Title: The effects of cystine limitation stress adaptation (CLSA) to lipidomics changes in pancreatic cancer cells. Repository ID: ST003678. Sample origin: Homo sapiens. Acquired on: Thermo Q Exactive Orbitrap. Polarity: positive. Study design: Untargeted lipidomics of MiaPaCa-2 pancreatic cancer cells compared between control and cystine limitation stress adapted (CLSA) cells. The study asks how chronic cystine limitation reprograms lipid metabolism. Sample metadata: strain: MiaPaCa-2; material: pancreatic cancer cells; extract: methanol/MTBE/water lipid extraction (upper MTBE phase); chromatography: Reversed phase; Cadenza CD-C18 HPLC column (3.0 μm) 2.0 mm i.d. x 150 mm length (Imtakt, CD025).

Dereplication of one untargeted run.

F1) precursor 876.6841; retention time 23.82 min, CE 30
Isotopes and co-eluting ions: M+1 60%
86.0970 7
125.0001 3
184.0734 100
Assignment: Lipid: PC O-44:6 (C52H94NO7P, [M+H]+).
Peak assignments: 184.0734 C5H15NO4P+; 86.0970 C5H12N+

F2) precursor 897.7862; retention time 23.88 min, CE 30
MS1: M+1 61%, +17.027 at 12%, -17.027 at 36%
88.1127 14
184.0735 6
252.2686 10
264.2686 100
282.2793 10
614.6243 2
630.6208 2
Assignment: Ion C53H105N2O8+, likely [M+NH4]+ of C53H101NO8; structure open. (p = 0.92).
Peak assignments: 282.2793 C18H36NO+; 264.2686 C18H34N+; 252.2686 C17H34N+; 88.1127 C5H14N+

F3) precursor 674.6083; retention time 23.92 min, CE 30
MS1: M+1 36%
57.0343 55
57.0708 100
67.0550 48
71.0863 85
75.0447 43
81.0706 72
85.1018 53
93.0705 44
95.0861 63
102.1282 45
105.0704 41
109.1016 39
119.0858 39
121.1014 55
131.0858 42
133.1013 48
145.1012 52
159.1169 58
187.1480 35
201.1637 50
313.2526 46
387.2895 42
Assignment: The ion is C43H80NO4+. (p = 0.99).
Peak assignments: 313.2526 C22H33O+; 201.1637 C15H21+; 187.1480 C14H19+; 159.1169 C12H15+; 145.1012 C11H13+; 133.1013 C10H13+; 131.0858 C10H11+; 121.1014 C9H13+; 119.0858 C9H11+; 109.1016 C8H13+; 105.0704 C8H9+; 95.0861 C7H11+; 93.0705 C7H9+; 85.1018 C6H13+; 81.0706 C6H9+; 75.0447 C3H7O2+; 71.0863 C5H11+; 67.0550 C5H7+; 57.0708 C4H9+; 57.0343 C3H5O+

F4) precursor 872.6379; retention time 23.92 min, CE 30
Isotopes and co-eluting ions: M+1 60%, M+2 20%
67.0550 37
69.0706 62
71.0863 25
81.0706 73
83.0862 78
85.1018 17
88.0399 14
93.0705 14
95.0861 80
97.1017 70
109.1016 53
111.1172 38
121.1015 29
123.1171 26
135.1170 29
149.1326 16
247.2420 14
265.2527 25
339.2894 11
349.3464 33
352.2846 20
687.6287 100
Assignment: phosphatidylserine; PS 42:2; C48H90NO10P; [M+H]+.
Peak assignments: 687.6287 C45H83O4+ loss of C3H8NO6P; 352.2846 C21H38NO3+; 349.3464 C24H45O+; 339.2894 C21H39O3+; 265.2527 C18H33O+; 247.2420 C18H31+; 149.1326 C11H17+; 135.1170 C10H15+; 123.1171 C9H15+; 121.1015 C9H13+; 111.1172 C8H15+; 109.1016 C8H13+; 97.1017 C7H13+; 95.0861 C7H11+; 93.0705 C7H9+; 88.0399 C3H6NO2+; 85.1018 C6H13+; 83.0862 C6H11+; 81.0706 C6H9+; 71.0863 C5H11+; 69.0706 C5H9+; 67.0550 C5H7+

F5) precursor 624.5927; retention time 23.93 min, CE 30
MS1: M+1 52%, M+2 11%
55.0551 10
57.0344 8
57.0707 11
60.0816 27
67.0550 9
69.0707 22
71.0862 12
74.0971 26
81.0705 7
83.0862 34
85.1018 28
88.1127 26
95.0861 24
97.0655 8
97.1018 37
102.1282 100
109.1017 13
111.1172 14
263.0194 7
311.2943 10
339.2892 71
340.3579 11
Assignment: The ion is C39H78NO4+. Class: Glycerolipids. (p = 1.00).
Peak assignments: 340.3579 C22H46NO+; 339.2892 C21H39O3+; 311.2943 C20H39O2+; 111.1172 C8H15+; 109.1017 C8H13+; 97.1018 C7H13+; 97.0655 C6H9O+; 95.0861 C7H11+; 85.1018 C6H13+; 83.0862 C6H11+; 81.0705 C6H9+; 71.0862 C5H11+; 69.0707 C5H9+; 67.0550 C5H7+; 57.0707 C4H9+; 57.0344 C3H5O+; 55.0551 C4H7+

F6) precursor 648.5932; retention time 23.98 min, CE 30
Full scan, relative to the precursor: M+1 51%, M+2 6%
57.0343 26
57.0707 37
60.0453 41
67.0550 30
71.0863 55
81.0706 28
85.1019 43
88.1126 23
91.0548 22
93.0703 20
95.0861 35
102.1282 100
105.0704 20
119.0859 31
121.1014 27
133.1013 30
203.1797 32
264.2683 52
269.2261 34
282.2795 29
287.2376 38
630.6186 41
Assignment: Formula only (level 4): ion C41H78NO4+; adduct uncertain.
Peak assignments: 287.2376 C20H31O+; 282.2795 C18H36NO+; 269.2261 C20H29+; 264.2683 C18H34N+; 203.1797 C15H23+; 133.1013 C10H13+; 121.1014 C9H13+; 119.0859 C9H11+; 105.0704 C8H9+; 95.0861 C7H11+; 93.0703 C7H9+; 91.0548 C7H7+; 85.1019 C6H13+; 81.0706 C6H9+; 71.0863 C5H11+; 67.0550 C5H7+; 57.0707 C4H9+; 57.0343 C3H5O+

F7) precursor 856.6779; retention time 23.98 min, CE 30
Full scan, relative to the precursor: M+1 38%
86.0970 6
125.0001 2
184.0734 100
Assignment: The ion is C49H95NO8P+. (p = 0.99).
Peak assignments: 184.0734 C5H15NO4P+; 86.0970 C5H12N+

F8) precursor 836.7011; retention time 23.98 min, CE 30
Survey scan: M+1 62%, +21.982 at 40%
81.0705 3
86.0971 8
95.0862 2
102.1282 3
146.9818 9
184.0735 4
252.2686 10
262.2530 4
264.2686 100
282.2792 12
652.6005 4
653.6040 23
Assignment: HexCer 18:1;O2/26:2, C50H93NO8, [M+H]+; hexosylceramide by its class-specific fragments.
Peak assignments: 282.2792 C18H36NO+; 264.2686 C18H34N+; 262.2530 C18H32N+; 252.2686 C17H34N+

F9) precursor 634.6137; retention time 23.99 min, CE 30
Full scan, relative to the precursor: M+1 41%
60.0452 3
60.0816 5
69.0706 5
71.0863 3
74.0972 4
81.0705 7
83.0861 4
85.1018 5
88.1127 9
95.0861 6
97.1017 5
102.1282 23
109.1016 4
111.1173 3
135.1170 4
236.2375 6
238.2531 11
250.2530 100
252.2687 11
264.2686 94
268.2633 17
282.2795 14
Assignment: Level 3: Cer 41:2;O2 | C41H79NO3 | [M+H]+.
Peak assignments: 282.2795 C18H36NO+; 268.2633 C17H34NO+; 264.2686 C18H34N+; 252.2687 C17H34N+; 250.2530 C17H32N+; 238.2531 C16H32N+; 236.2375 C16H30N+; 109.1016 C8H13+; 102.1282 C6H16N+; 97.1017 C7H13+; 95.0861 C7H11+; 88.1127 C5H14N+; 85.1018 C6H13+; 81.0705 C6H9+; 74.0972 C4H12N+; 69.0706 C5H9+

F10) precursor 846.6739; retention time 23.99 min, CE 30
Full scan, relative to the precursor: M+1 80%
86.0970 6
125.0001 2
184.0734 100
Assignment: No annotation.

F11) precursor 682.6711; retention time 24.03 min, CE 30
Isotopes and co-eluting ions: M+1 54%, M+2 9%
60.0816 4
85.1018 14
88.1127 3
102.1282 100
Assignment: Tentative composition C43H88NO4+. (p = 0.73).
Peak assignments: 85.1018 C6H13+

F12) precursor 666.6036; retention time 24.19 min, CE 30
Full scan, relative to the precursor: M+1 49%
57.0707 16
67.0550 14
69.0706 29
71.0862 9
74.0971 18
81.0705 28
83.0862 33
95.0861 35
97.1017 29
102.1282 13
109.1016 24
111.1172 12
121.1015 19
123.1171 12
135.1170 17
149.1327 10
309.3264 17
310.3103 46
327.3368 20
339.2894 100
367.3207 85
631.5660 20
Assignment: The ion is C41H80NO5+. Class: Glycerolipids. (p = 1.00).
Peak assignments: 631.5660 C41H75O4+ loss of H2O + NH3; 367.3207 C23H43O3+; 339.2894 C21H39O3+; 310.3103 C20H40NO+; 149.1327 C11H17+; 135.1170 C10H15+; 123.1171 C9H15+; 121.1015 C9H13+; 111.1172 C8H15+; 109.1016 C8H13+; 97.1017 C7H13+; 95.0861 C7H11+; 83.0862 C6H11+; 81.0705 C6H9+; 71.0862 C5H11+; 69.0706 C5H9+; 67.0550 C5H7+; 57.0707 C4H9+

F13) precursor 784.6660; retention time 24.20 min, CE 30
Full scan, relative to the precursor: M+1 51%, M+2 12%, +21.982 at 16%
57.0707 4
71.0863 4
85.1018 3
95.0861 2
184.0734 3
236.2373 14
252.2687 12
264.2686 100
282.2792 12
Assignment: hexosylceramide; HexCer 18:1;O2/22:0; C46H89NO8; [M+H]+.
Peak assignments: 282.2792 C18H36NO+; 264.2686 C18H34N+; 252.2687 C17H34N+; 236.2373 C16H30N+

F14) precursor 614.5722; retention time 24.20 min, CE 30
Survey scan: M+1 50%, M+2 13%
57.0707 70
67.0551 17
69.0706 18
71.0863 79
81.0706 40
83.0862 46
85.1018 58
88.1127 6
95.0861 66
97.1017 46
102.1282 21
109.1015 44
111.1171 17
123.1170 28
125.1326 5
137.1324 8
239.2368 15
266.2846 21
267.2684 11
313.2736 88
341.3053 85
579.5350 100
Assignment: The ion is C37H76NO5+. Class: Glycerolipids. (p = 1.00).
Peak assignments: 579.5350 C37H71O4+ loss of H2O + NH3; 341.3053 C21H41O3+; 313.2736 C19H37O3+; 267.2684 C18H35O+; 266.2846 C18H36N+; 239.2368 C16H31O+; 137.1324 C10H17+; 125.1326 C9H17+; 123.1170 C9H15+; 111.1171 C8H15+; 109.1015 C8H13+; 97.1017 C7H13+; 95.0861 C7H11+; 85.1018 C6H13+; 83.0862 C6H11+; 81.0706 C6H9+; 71.0863 C5H11+; 69.0706 C5H9+; 67.0551 C5H7+; 57.0707 C4H9+

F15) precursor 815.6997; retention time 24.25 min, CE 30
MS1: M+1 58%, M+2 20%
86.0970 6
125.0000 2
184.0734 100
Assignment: Fragments are those of a sphingomyelin. Mass fits SM 42:1;O2, C47H95N2O6P, as [M+H]+.
Peak assignments: 184.0734 C5H15NO4P+; 86.0970 C5H12N+

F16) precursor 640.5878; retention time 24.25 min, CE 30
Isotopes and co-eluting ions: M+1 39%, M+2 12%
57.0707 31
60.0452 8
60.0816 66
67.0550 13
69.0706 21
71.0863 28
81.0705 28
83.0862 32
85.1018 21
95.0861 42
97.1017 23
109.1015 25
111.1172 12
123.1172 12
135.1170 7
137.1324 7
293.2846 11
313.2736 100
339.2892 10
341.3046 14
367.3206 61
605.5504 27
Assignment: The ion is C39H78NO5+. Class: Glycerolipids. (p = 1.00).
Peak assignments: 605.5504 C39H73O4+ loss of H2O + NH3; 367.3206 C23H43O3+; 341.3046 C21H41O3+; 339.2892 C21H39O3+; 313.2736 C19H37O3+; 293.2846 C20H37O+; 137.1324 C10H17+; 135.1170 C10H15+; 123.1172 C9H15+; 111.1172 C8H15+; 109.1015 C8H13+; 97.1017 C7H13+; 95.0861 C7H11+; 85.1018 C6H13+; 83.0862 C6H11+; 81.0705 C6H9+; 71.0863 C5H11+; 69.0706 C5H9+; 67.0550 C5H7+; 57.0707 C4H9+

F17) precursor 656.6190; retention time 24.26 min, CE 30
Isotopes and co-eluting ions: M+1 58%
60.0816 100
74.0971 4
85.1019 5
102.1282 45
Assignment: The ion is best explained as C40H82NO5+.
Peak assignments: 85.1019 C6H13+

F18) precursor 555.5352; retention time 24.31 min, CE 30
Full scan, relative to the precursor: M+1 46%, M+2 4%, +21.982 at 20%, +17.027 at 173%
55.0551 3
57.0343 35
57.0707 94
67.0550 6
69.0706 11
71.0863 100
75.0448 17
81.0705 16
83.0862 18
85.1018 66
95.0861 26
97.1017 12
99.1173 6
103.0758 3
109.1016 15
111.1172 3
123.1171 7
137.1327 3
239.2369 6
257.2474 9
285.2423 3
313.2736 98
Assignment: The ion is C35H71O4+. Class: Glycerolipids. (p = 1.00).
Peak assignments: 313.2736 C19H37O3+; 257.2474 C16H33O2+; 239.2369 C16H31O+; 123.1171 C9H15+; 109.1016 C8H13+; 99.1173 C7H15+; 97.1017 C7H13+; 95.0861 C7H11+; 85.1018 C6H13+; 83.0862 C6H11+; 81.0705 C6H9+; 75.0448 C3H7O2+; 71.0863 C5H11+; 69.0706 C5H9+; 67.0550 C5H7+; 57.0707 C4H9+; 57.0343 C3H5O+

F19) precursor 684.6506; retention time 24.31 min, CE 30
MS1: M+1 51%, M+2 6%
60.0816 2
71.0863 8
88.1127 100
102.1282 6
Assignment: The ion is C42H86NO5+. (p = 0.95).
Peak assignments: 71.0863 C5H11+

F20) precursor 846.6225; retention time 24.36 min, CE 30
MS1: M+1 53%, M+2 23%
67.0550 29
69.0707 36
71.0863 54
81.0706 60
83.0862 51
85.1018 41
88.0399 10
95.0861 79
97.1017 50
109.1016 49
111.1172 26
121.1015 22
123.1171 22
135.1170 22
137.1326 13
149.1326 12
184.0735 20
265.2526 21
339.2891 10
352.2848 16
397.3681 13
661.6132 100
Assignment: [M+H]+ of PS 40:1, C46H88NO10P (rule-based lipid annotation). Only the total of carbons and double bonds is known.
Peak assignments: 661.6132 C43H81O4+ loss of C3H8NO6P; 397.3681 C25H49O3+; 352.2848 C21H38NO3+; 339.2891 C21H39O3+; 265.2526 C18H33O+; 149.1326 C11H17+; 137.1326 C10H17+; 135.1170 C10H15+; 123.1171 C9H15+; 121.1015 C9H13+; 111.1172 C8H15+; 109.1016 C8H13+; 97.1017 C7H13+; 95.0861 C7H11+; 88.0399 C3H6NO2+; 85.1018 C6H13+; 83.0862 C6H11+; 81.0706 C6H9+; 71.0863 C5H11+; 69.0707 C5H9+; 67.0550 C5H7+
